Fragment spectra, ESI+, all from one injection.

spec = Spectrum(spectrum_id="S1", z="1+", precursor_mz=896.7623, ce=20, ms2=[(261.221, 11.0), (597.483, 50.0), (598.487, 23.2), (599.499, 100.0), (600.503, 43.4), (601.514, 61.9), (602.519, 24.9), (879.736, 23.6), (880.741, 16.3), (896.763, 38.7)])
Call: The ion is C57H102NO6+. Class: Glycerolipids. Estimated probability 1.00. tR 481 s.
Peak formulas, by exact mass: 261.221 C18H29O+; 597.483 C39H65O4+; 599.499 C39H67O4+; 601.514 C39H69O4+; 879.736 C57H99O6+ (NH3 lost); 880.741 C56H98NO6+ (CH4 lost); 896.763 C57H102NO6+ precursor

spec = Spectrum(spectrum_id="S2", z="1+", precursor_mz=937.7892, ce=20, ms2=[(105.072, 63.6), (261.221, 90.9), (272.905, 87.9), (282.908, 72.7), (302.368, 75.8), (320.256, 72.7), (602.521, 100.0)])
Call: The ion is C59H105N2O6+. This ion alone may not settle the call. Estimated probability 0.94. tR 482 s.
Peak formulas, by exact mass: 105.072 C8H9+; 261.221 C18H29O+

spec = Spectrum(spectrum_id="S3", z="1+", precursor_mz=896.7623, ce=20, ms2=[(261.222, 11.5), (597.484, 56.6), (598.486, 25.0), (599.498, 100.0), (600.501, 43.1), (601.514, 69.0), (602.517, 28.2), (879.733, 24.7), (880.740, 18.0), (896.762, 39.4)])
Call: The ion is C57H102NO6+. Class: Glycerolipids. Estimated probability 1.00. tR 482 s.
Peak formulas, by exact mass: 261.222 C18H29O+; 597.484 C39H65O4+; 599.498 C39H67O4+; 601.514 C39H69O4+; 880.740 C56H98NO6+ (CH4 lost); 896.762 C57H102NO6+ precursor

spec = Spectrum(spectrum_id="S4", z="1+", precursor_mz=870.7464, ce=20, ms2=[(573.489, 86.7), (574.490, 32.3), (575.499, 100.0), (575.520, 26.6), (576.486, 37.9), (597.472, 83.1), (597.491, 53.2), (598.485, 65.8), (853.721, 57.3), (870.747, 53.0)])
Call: The ion is C55H100NO6+. Estimated probability 0.99. tR 482 s.
Peak formulas, by exact mass: 573.489 C37H65O4+; 575.499 C37H67O4+; 575.520 C34H71O6+; 597.491 C39H65O4+; 598.485 C38H64NO4+; 853.721 C55H97O6+ (NH3 lost); 870.747 C55H100NO6+ precursor

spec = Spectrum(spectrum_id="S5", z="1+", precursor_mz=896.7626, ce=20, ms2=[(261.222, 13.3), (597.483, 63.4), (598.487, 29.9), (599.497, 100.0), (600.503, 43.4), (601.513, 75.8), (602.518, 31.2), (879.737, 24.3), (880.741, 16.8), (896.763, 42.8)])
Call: The ion is C57H102NO6+. Estimated probability 1.00. tR 483 s.
Peak formulas, by exact mass: 261.222 C18H29O+; 597.483 C39H65O4+; 599.497 C39H67O4+; 601.513 C39H69O4+; 879.737 C57H99O6+ (NH3 lost); 880.741 C56H98NO6+ (CH4 lost); 896.763 C57H102NO6+ precursor

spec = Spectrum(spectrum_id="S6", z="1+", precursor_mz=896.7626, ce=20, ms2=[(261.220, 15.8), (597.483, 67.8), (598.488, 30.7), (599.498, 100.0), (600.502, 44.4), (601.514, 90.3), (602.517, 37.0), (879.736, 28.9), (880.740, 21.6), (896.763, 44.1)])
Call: The ion is C57H102NO6+. Estimated probability 1.00. tR 483 s.
Peak formulas, by exact mass: 261.220 C18H29O+; 597.483 C39H65O4+; 599.498 C39H67O4+; 601.514 C39H69O4+; 879.736 C57H99O6+ (NH3 lost); 880.740 C56H98NO6+ (CH4 lost); 896.763 C57H102NO6+ precursor

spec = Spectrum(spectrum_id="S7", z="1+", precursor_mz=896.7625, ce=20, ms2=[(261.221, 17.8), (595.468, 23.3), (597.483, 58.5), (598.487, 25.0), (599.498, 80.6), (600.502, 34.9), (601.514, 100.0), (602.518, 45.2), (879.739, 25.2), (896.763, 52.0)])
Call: The ion is C57H102NO6+. Class: Glycerolipids. Estimated probability 1.00. tR 484 s.
Peak formulas, by exact mass: 261.221 C18H29O+; 595.468 C39H63O4+; 597.483 C39H65O4+; 599.498 C39H67O4+; 601.514 C39H69O4+; 879.739 C57H99O6+ (NH3 lost); 896.763 C57H102NO6+ precursor

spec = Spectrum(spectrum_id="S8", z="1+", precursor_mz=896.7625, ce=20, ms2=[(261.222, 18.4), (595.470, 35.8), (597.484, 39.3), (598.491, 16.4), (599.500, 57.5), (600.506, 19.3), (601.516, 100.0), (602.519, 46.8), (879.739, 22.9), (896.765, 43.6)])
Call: The ion is C57H102NO6+. Estimated probability 0.99. tR 485 s.
Peak formulas, by exact mass: 261.222 C18H29O+; 595.470 C39H63O4+; 597.484 C39H65O4+; 599.500 C39H67O4+; 601.516 C39H69O4+; 879.739 C57H99O6+ (NH3 lost); 896.765 C57H102NO6+ precursor

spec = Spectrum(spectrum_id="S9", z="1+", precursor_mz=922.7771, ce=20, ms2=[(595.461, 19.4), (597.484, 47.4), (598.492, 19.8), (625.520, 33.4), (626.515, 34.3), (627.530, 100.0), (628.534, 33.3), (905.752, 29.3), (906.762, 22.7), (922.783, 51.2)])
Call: The ion is C59H104NO6+. Estimated probability 0.99. tR 485 s.
Peak formulas, by exact mass: 597.484 C39H65O4+; 625.520 C41H69O4+; 626.515 C40H68NO4+; 627.530 C41H71O4+; 905.752 C59H101O6+ (NH3 lost); 906.762 C58H100NO6+ (CH4 lost); 922.783 C59H104NO6+ precursor

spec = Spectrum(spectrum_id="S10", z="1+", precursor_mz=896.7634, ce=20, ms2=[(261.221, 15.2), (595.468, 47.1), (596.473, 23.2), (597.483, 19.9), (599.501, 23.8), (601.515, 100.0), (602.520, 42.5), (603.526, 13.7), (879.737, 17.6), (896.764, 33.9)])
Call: The ion is C57H102NO6+. Estimated probability 0.99. tR 486 s.
Peak formulas, by exact mass: 261.221 C18H29O+; 595.468 C39H63O4+; 597.483 C39H65O4+; 599.501 C39H67O4+; 601.515 C39H69O4+; 879.737 C57H99O6+ (NH3 lost); 896.764 C57H102NO6+ precursor

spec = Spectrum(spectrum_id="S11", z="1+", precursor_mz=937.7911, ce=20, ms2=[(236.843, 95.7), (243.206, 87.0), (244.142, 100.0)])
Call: The ion is C59H105N2O6+. This ion alone may not settle the call. Estimated probability 0.97. tR 486 s.
Peak formulas, by exact mass: 243.206 C13H27N2O2+

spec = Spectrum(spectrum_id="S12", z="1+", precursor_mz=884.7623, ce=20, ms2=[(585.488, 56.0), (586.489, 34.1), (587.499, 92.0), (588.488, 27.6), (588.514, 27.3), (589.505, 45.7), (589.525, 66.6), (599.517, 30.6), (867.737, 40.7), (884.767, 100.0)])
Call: The ion is C56H102NO6+. Estimated probability 0.94. tR 487 s.
Peak formulas, by exact mass: 585.488 C38H65O4+; 586.489 C37H64NO4+; 587.499 C38H67O4+; 867.737 C56H99O6+ (NH3 lost); 884.767 C56H102NO6+ precursor

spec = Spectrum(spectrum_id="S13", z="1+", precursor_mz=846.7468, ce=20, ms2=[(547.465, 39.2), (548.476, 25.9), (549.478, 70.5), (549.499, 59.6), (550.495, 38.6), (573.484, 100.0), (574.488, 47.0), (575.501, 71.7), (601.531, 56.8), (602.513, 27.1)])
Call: The ion is C53H100NO6+. Estimated probability 0.93. tR 487 s.
Peak formulas, by exact mass: 573.484 C37H65O4+; 575.501 C37H67O4+; 602.513 C38H68NO4+

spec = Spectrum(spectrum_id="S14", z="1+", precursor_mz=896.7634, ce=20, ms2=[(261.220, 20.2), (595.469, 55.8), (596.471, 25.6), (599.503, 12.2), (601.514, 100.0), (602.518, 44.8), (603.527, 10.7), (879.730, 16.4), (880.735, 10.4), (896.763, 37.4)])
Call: The ion is C57H102NO6+. Estimated probability 0.99. tR 487 s.
Peak formulas, by exact mass: 261.220 C18H29O+; 595.469 C39H63O4+; 599.503 C39H67O4+; 601.514 C39H69O4+; 880.735 C56H98NO6+ (CH4 lost); 896.763 C57H102NO6+ precursor

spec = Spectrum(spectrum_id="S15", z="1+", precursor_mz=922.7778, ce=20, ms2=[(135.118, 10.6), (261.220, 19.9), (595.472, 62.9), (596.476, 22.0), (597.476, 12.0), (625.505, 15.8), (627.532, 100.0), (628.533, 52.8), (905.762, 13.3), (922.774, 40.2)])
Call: The ion is C59H104NO6+. Class: Glycerolipids. Estimated probability 1.00. tR 487 s.
Peak formulas, by exact mass: 135.118 C10H15+; 261.220 C18H29O+; 595.472 C39H63O4+; 627.532 C41H71O4+; 628.533 C40H70NO4+; 905.762 C59H101O6+ (NH3 lost)

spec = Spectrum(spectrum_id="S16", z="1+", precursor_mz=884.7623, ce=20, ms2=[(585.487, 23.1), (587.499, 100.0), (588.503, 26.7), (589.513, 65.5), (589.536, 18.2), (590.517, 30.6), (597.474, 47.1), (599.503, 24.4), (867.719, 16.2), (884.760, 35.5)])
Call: The ion is C56H102NO6+. Class: Glycerolipids. Estimated probability 0.95. tR 488 s.
Peak formulas, by exact mass: 585.487 C38H65O4+; 587.499 C38H67O4+; 589.513 C38H69O4+; 589.536 C35H73O6+; 599.503 C39H67O4+; 884.760 C56H102NO6+ precursor

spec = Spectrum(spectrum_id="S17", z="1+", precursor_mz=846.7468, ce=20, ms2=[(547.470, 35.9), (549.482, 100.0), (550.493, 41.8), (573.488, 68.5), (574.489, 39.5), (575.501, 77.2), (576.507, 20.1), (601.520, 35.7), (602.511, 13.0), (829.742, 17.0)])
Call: The ion is C53H100NO6+. Class: Glycerolipids. Estimated probability 0.99. tR 488 s.
Peak formulas, by exact mass: 547.470 C35H63O4+; 549.482 C35H65O4+; 573.488 C37H65O4+; 574.489 C36H64NO4+; 575.501 C37H67O4+; 601.520 C39H69O4+; 602.511 C38H68NO4+

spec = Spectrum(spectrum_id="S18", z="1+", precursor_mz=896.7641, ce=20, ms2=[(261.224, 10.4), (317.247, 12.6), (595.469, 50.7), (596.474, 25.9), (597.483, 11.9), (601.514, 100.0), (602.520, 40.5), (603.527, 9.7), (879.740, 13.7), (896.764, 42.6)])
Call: The ion is C57H102NO6+. Estimated probability 0.99. tR 488 s.
Peak formulas, by exact mass: 317.247 C21H33O2+; 595.469 C39H63O4+; 596.474 C38H62NO4+; 597.483 C39H65O4+; 601.514 C39H69O4+; 879.740 C57H99O6+ (NH3 lost); 896.764 C57H102NO6+ precursor

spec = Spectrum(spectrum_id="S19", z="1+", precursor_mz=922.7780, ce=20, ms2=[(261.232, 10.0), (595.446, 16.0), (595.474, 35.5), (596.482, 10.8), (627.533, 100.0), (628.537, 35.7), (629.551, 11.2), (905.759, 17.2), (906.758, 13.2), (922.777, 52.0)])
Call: The ion is C59H104NO6+. Estimated probability 1.00. tR 488 s.
Peak formulas, by exact mass: 595.474 C39H63O4+; 627.533 C41H71O4+; 629.551 C41H73O4+; 905.759 C59H101O6+ (NH3 lost); 906.758 C58H100NO6+ (CH4 lost); 922.777 C59H104NO6+ precursor

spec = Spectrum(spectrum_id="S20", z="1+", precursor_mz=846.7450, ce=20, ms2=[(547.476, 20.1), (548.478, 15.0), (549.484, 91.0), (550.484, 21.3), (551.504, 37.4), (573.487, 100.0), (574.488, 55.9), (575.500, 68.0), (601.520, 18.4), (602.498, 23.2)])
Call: The ion is C53H100NO6+. Estimated probability 0.99. tR 489 s.
Peak formulas, by exact mass: 547.476 C35H63O4+; 549.484 C35H65O4+; 550.484 C34H64NO4+; 551.504 C35H67O4+; 573.487 C37H65O4+; 574.488 C36H64NO4+; 575.500 C37H67O4+; 601.520 C39H69O4+

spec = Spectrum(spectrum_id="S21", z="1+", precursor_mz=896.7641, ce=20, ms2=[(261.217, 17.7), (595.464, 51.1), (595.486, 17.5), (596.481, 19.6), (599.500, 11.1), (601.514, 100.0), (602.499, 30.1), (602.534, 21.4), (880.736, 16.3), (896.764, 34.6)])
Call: The ion is C57H102NO6+. Estimated probability 0.99. tR 489 s.
Peak formulas, by exact mass: 599.500 C39H67O4+; 601.514 C39H69O4+; 602.534 C35H72NO6+; 880.736 C56H98NO6+ (CH4 lost); 896.764 C57H102NO6+ precursor

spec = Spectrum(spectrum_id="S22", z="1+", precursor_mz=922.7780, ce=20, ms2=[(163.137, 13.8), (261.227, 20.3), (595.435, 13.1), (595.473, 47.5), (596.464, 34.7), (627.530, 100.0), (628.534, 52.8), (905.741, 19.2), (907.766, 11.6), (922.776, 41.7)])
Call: The ion is C59H104NO6+. Class: Glycerolipids. Estimated probability 1.00. tR 489 s.
Peak formulas, by exact mass: 595.435 C38H59O5+; 595.473 C39H63O4+; 596.464 C38H62NO4+; 627.530 C41H71O4+; 628.534 C40H70NO4+; 922.776 C59H104NO6+ precursor

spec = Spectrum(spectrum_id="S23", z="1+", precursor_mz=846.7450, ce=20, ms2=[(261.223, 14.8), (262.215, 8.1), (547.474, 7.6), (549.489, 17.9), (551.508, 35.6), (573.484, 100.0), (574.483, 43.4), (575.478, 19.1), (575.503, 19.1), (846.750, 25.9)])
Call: The ion is C53H100NO6+. Estimated probability 0.99. tR 489 s.
Peak formulas, by exact mass: 261.223 C18H29O+; 262.215 C17H28NO+; 547.474 C35H63O4+; 549.489 C35H65O4+; 551.508 C35H67O4+; 573.484 C37H65O4+; 574.483 C36H64NO4+; 575.503 C37H67O4+; 846.750 C53H100NO6+ precursor

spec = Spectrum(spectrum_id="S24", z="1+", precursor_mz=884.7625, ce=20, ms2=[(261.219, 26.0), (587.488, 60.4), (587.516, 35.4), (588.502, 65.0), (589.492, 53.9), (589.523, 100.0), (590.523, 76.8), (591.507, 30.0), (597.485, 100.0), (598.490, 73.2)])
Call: The ion is C56H102NO6+. Estimated probability 0.95. tR 490 s.
Peak formulas, by exact mass: 261.219 C18H29O+; 588.502 C37H66NO4+; 589.523 C38H69O4+; 597.485 C39H65O4+; 598.490 C38H64NO4+

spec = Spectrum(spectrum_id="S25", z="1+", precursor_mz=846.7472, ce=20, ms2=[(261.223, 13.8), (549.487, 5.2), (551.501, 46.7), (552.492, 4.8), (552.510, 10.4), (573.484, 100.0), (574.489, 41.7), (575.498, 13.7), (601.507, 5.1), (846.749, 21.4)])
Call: The ion is C53H100NO6+. Estimated probability 1.00. tR 490 s.
Peak formulas, by exact mass: 261.223 C18H29O+; 549.487 C35H65O4+; 551.501 C35H67O4+; 552.492 C34H66NO4+; 573.484 C37H65O4+; 575.498 C37H67O4+; 846.749 C53H100NO6+ precursor

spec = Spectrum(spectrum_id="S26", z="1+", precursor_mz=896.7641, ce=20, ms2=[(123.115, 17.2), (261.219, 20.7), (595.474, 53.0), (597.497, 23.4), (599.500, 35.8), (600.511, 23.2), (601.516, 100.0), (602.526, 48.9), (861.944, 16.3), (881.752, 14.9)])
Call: The ion is C57H102NO6+. Estimated probability 0.99. tR 490 s.
Peak formulas, by exact mass: 123.115 C9H15+; 261.219 C18H29O+; 595.474 C39H63O4+; 599.500 C39H67O4+; 601.516 C39H69O4+

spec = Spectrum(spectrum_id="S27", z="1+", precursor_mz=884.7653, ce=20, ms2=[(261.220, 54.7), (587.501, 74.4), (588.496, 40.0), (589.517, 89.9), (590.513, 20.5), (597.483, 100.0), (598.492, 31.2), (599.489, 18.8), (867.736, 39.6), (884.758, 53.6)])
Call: The ion is best explained as C56H102NO6+. tR 491 s.
Peak formulas, by exact mass: 261.220 C18H29O+; 587.501 C38H67O4+; 588.496 C37H66NO4+; 589.517 C38H69O4+; 590.513 C37H68NO4+; 597.483 C39H65O4+; 867.736 C56H99O6+ (NH3 lost)

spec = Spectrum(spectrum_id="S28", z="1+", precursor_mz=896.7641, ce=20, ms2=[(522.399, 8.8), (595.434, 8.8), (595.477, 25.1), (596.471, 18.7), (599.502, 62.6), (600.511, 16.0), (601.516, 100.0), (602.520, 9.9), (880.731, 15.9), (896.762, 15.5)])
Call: [M+NH4]+ of TG 54:6, C57H98O6 (rule-based lipid annotation). tR 491 s.
Peak formulas, by exact mass: 595.477 C39H63O4+; 596.471 C38H62NO4+; 599.502 C39H67O4+; 601.516 C39H69O4+; 880.731 C56H98NO6+ (CH4 lost); 896.762 C57H102NO6+ precursor

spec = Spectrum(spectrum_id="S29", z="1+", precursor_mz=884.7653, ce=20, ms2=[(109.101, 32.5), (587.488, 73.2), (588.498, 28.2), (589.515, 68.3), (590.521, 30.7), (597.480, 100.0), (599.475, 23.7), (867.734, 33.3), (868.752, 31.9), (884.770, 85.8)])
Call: The ion is C56H102NO6+. Class: Glycerolipids. Estimated probability 0.94. tR 491 s.
Peak formulas, by exact mass: 109.101 C8H13+; 588.498 C37H66NO4+; 589.515 C38H69O4+; 884.770 C56H102NO6+ precursor

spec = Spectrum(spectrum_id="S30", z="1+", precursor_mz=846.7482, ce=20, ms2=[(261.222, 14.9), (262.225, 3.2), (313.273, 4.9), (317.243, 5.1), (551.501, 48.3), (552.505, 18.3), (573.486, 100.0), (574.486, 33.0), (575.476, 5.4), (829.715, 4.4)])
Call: The ion is C53H100NO6+. Estimated probability 1.00. tR 492 s.
Peak formulas, by exact mass: 261.222 C18H29O+; 313.273 C19H37O3+; 551.501 C35H67O4+; 573.486 C37H65O4+; 574.486 C36H64NO4+

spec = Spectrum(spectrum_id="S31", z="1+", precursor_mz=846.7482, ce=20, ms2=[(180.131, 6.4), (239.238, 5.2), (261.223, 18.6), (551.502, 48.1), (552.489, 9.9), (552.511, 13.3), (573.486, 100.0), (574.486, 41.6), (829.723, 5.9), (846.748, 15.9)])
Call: The ion is C53H100NO6+. Estimated probability 1.00. tR 493 s.
Peak formulas, by exact mass: 239.238 C16H31O+; 261.223 C18H29O+; 551.502 C35H67O4+; 573.486 C37H65O4+; 574.486 C36H64NO4+; 829.723 C53H97O6+ (NH3 lost); 846.748 C53H100NO6+ precursor

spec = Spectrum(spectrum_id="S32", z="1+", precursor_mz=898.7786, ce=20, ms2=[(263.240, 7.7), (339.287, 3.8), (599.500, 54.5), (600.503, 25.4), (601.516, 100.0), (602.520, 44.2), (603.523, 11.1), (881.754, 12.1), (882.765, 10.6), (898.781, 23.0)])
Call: The ion is C57H104NO6+. Estimated probability 1.00. tR 494 s.
Peak formulas, by exact mass: 599.500 C39H67O4+; 601.516 C39H69O4+; 881.754 C57H101O6+ (NH3 lost); 898.781 C57H104NO6+ precursor

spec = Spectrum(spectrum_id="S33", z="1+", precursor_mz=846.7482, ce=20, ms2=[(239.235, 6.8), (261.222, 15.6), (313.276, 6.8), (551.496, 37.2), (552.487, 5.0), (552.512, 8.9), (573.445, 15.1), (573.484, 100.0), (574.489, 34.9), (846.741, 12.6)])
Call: The ion is C53H100NO6+. Estimated probability 1.00. tR 494 s.
Peak formulas, by exact mass: 239.235 C16H31O+; 261.222 C18H29O+; 573.484 C37H65O4+

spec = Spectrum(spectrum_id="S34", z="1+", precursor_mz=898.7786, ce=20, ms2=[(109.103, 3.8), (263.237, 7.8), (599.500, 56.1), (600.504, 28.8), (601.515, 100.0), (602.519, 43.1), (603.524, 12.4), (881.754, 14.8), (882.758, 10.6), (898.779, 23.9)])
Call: The ion is C57H104NO6+. Class: Glycerolipids. Estimated probability 1.00. tR 494 s.
Peak formulas, by exact mass: 263.237 C18H31O+; 599.500 C39H67O4+; 600.504 C38H66NO4+; 601.515 C39H69O4+; 881.754 C57H101O6+ (NH3 lost); 882.758 C56H100NO6+ (CH4 lost); 898.779 C57H104NO6+ precursor

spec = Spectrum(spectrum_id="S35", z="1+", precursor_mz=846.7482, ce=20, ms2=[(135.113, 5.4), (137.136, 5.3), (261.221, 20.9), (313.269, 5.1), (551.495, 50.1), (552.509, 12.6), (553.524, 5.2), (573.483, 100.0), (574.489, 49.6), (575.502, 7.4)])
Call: The ion is C53H100NO6+. Class: Glycerolipids. Estimated probability 1.00. tR 495 s.
Peak formulas, by exact mass: 261.221 C18H29O+; 553.524 C35H69O4+; 573.483 C37H65O4+; 575.502 C37H67O4+

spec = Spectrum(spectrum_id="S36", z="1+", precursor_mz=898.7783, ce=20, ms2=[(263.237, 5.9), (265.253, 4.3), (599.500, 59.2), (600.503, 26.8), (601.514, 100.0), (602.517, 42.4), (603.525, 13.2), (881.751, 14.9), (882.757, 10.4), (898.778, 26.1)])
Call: The ion is C57H104NO6+. Estimated probability 1.00. tR 495 s.
Peak formulas, by exact mass: 263.237 C18H31O+; 265.253 C18H33O+; 599.500 C39H67O4+; 601.514 C39H69O4+; 881.751 C57H101O6+ (NH3 lost); 882.757 C56H100NO6+ (CH4 lost); 898.778 C57H104NO6+ precursor

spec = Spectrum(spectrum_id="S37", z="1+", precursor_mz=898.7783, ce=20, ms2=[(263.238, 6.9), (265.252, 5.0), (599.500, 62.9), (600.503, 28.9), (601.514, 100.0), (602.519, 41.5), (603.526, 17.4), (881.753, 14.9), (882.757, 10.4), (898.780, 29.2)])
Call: The ion is C57H104NO6+. Estimated probability 1.00. tR 496 s.
Peak formulas, by exact mass: 263.238 C18H31O+; 265.252 C18H33O+; 599.500 C39H67O4+; 601.514 C39H69O4+; 881.753 C57H101O6+ (NH3 lost); 882.757 C56H100NO6+ (CH4 lost); 898.780 C57H104NO6+ precursor

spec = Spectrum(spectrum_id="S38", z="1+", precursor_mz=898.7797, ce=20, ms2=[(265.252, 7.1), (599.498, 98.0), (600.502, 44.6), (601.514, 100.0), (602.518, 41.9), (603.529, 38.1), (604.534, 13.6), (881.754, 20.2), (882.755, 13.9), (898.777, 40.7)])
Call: The ion is C57H104NO6+. Class: Glycerolipids. Estimated probability 1.00. tR 498 s.
Peak formulas, by exact mass: 265.252 C18H33O+; 599.498 C39H67O4+; 601.514 C39H69O4+; 603.529 C39H71O4+; 881.754 C57H101O6+ (NH3 lost); 882.755 C56H100NO6+ (CH4 lost); 898.777 C57H104NO6+ precursor

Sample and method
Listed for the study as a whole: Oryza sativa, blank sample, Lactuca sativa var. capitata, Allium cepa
Instrument: Waters Xevo G2 Q-Tof
Run details: tissue: fruit; organism: Fragaria x ananassa
Project: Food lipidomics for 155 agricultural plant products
